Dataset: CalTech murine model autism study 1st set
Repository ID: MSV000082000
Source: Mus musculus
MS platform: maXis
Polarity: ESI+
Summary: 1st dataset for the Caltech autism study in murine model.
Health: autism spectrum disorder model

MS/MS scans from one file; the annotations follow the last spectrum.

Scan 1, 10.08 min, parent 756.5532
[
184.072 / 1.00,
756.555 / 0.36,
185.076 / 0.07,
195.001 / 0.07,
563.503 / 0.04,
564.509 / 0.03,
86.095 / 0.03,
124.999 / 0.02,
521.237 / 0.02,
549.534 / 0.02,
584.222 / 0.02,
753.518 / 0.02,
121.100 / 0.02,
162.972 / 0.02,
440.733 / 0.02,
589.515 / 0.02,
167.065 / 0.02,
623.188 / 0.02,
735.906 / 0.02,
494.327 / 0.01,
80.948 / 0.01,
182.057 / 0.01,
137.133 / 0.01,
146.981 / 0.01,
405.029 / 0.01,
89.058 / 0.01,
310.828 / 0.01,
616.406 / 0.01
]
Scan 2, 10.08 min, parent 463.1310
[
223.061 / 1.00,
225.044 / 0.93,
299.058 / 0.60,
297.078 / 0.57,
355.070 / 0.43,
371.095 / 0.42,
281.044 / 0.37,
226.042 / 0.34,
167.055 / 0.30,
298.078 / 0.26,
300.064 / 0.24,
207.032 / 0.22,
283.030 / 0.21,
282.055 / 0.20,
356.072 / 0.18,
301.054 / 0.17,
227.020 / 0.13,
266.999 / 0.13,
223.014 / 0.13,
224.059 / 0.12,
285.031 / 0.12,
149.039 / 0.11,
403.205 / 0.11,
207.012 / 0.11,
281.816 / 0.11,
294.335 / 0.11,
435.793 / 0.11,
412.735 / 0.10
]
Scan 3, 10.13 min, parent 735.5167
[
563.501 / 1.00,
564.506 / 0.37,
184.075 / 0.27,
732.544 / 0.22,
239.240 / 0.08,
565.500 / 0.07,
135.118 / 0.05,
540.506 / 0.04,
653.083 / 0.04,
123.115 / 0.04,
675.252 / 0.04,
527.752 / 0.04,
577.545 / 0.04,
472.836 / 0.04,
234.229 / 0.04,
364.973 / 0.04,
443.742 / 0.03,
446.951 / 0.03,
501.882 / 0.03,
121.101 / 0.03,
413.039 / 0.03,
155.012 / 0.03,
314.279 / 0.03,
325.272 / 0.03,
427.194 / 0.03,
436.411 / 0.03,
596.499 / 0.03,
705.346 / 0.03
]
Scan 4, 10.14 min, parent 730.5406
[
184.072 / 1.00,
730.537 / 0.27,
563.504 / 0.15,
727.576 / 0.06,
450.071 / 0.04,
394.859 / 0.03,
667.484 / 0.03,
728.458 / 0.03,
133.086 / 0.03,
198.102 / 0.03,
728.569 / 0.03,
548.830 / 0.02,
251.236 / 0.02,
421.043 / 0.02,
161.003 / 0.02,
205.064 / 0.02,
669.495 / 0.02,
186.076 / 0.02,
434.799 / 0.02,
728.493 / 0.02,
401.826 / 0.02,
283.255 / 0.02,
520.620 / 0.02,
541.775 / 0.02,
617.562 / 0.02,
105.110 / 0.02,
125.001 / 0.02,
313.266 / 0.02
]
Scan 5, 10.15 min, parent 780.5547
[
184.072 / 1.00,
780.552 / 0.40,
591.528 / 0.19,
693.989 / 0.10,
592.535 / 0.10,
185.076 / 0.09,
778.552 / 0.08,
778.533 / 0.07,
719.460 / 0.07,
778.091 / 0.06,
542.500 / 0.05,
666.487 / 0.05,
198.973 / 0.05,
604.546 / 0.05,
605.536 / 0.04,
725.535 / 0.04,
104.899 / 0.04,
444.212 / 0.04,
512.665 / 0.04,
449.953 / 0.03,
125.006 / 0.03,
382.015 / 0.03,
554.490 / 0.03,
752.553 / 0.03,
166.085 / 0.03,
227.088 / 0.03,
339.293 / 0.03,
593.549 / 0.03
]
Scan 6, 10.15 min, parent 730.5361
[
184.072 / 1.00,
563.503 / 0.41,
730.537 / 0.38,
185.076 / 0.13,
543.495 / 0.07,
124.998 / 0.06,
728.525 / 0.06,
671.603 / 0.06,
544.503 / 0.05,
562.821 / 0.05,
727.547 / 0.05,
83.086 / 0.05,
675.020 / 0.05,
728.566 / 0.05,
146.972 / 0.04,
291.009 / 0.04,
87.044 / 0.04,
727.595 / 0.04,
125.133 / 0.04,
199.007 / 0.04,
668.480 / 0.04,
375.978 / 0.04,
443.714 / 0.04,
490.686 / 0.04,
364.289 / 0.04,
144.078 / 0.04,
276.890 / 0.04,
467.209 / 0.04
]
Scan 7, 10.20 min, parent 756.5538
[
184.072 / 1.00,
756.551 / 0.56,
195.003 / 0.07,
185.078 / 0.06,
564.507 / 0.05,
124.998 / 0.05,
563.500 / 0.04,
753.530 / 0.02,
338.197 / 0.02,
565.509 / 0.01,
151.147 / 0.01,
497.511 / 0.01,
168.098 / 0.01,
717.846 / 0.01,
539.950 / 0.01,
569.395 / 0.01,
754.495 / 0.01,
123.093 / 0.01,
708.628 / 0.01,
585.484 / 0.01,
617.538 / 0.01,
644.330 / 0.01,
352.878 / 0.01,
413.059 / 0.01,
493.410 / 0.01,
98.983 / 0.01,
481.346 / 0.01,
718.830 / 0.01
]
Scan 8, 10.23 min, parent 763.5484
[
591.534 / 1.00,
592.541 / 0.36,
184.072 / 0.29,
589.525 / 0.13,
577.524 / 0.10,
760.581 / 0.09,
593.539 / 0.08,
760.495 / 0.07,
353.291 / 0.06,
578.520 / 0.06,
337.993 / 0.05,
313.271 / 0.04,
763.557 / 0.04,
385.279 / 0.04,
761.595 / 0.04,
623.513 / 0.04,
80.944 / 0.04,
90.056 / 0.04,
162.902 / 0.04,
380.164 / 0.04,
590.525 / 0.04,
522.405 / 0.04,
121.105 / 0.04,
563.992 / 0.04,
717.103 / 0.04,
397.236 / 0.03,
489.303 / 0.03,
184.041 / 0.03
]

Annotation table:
1 (756.5532): Lipid: PC 34:3 (C42H78NO8P, [M+H]+). Only the total of carbons and double bonds is known.
Fragment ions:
184.072: C5H15NO4P+
563.503: C36H67O4+
756.555: C42H79NO8P+ precursor
2 (463.1310): The ion is C23H22F3N2O3S+. Confidence 0.92.
3 (735.5167): Likely formula C39H75O10P ([M+H]+, ion C39H76O10P+). Class: Glycerophospholipids.
Fragment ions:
123.115: C9H15+
563.501: C36H67O4+
4 (730.5406): PC 32:2, C40H76NO8P, [M+H]+; phosphatidylcholine by its class-specific fragments.
Fragment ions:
184.072: C5H15NO4P+
730.537: C40H77NO8P+ precursor
5 (780.5547): Level 3: PC 36:5 | C44H78NO8P | [M+H]+.
Fragment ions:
184.072: C5H15NO4P+
591.528: C38H71O4+
780.552: C44H79NO8P+ precursor
6 (730.5361): Lipid: PC 32:2 (C40H76NO8P, [M+H]+).
Fragment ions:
83.086: C6H11+
87.044: C4H7O2+
124.998: C2H6O4P+
184.072: C5H15NO4P+
543.495: C33H67O5+
563.503: C36H67O4+
730.537: C40H77NO8P+ precursor
7 (756.5538): PC 34:3, C42H78NO8P, [M+H]+; phosphatidylcholine by its class-specific fragments. Only the total of carbons and double bonds is known.
Fragment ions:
124.998: C2H6O4P+
184.072: C5H15NO4P+
563.500: C36H67O4+
564.507: C32H71NO4P+
756.551: C42H79NO8P+ precursor
8 (763.5484): Likely formula C41H79O10P ([M+H]+, ion C41H80O10P+).
Fragment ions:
184.072: C9H12O4+•
313.271: C19H37O3+
589.525: C35H74O4P+
591.534: C38H71O4+
623.513: C38H72O4P+
